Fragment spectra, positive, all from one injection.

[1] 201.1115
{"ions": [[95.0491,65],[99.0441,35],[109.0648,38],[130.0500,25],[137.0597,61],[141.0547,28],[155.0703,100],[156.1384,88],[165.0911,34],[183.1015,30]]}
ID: The ion is C10H17O4+. This ion alone may not settle the call. Observed at 0.5 min.
Fragment ions: 95.0491 = C6H7O+; 99.0441 = C5H7O2+; 109.0648 = C7H9O+ loss of C3H8O3; 137.0597 = C8H9O2+ loss of C2H8O2; 141.0547 = C7H9O3+ loss of C3H8O; 155.0703 = C8H11O3+ loss of C2H6O; 165.0911 = C10H13O2+ loss of 2 H2O; 183.1015 = C10H15O3+ loss of H2O

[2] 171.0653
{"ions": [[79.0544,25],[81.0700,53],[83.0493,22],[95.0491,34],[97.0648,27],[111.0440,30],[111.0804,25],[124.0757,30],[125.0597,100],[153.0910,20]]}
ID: The ion is C8H11O4+. Observed at 0.5 min.
Fragment ions: 79.0544 = C6H7+ loss of C2H4O4; 81.0700 = C6H9+ loss of C2H2O4; 83.0493 = C5H7O+ loss of C3H4O3; 95.0491 = C6H7O+ loss of C2H4O3; 97.0648 = C6H9O+ loss of C2H2O3; 111.0440 = C6H7O2+ loss of C2H4O2; 125.0597 = C7H9O2+ loss of CH2O2

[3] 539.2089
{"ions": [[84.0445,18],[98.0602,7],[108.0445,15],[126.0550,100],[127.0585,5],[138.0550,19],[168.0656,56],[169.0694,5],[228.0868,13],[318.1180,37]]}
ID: C21H35N2O14+; most likely C21H34N2O14 as [M+H]+. No structure assigned. Observed at 0.5 min.
Fragment ions: 84.0445 = C4H6NO+; 98.0602 = C5H8NO+; 108.0445 = C6H6NO+; 126.0550 = C6H8NO2+; 138.0550 = C7H8NO2+; 168.0656 = C8H10NO3+; 228.0868 = C10H14NO5+; 318.1180 = C13H20NO8+
Ranked candidates for C21H34N2O14 [M+H]+: (DAG)(NAM)-None, CC(=O)NC1C(OC2C(CO)OC(O)C(NC(C)=O)C2OC(C)C(=O)O)OC(COC(C)=O)C(O)C1O 0.12; CC(=O)NC1C(O)OC(CO)C(OC2OC(COC(C)=O)C(O)C(OC(C)C(=O)O)C2NC(C)=O)C1O (in silico) 0.08; (NAG)(DAM)-None, CC(=O)NC1C(OC2C(COC(C)=O)OC(O)C(NC(C)=O)C2OC(C)C(=O)O)OC(CO)C(O)C1O 0.05; something else 0.75

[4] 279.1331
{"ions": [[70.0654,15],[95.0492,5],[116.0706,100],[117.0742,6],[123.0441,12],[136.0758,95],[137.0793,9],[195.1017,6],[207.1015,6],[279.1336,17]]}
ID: Formula C14H18N2O4, ion [M+H]+. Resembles tyrosyl-proline (NC(Cc1ccc(O)cc1)C(=O)N1CCCC1C(=O)O) but not peak for peak; possibly an isomer. Observed at 0.6 min.
Fragment ions: 70.0654 = C4H8N+; 116.0706 = C5H10NO2+; 136.0758 = C8H10NO+; 279.1336 = precursor

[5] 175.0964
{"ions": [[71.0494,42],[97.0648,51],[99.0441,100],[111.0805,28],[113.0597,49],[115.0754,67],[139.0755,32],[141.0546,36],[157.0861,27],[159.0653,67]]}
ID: The ion is C8H15O4+. Observed at 0.6 min.
Fragment ions: 71.0494 = C4H7O+; 97.0648 = C6H9O+ loss of C2H6O3; 99.0441 = C5H7O2+ loss of C3H8O2; 111.0805 = C7H11O+ loss of CH2O2 + H2O; 113.0597 = C6H9O2+ loss of C2H6O2; 115.0754 = C6H11O2+ loss of C2H4O2; 139.0755 = C8H11O2+ loss of 2 H2O; 141.0546 = C7H9O3+ loss of CH6O; 157.0861 = C8H13O3+ loss of H2O; 159.0653 = C7H11O4+ loss of CH4

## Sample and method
Organism: Homo sapiens
Acquired on: Q Exactive
Sample: method: C18 reverse phase, positive ESI, Q Exactive; material: oral cavity swab; extract: ethanol-water (9:1); time: day 7
Accession: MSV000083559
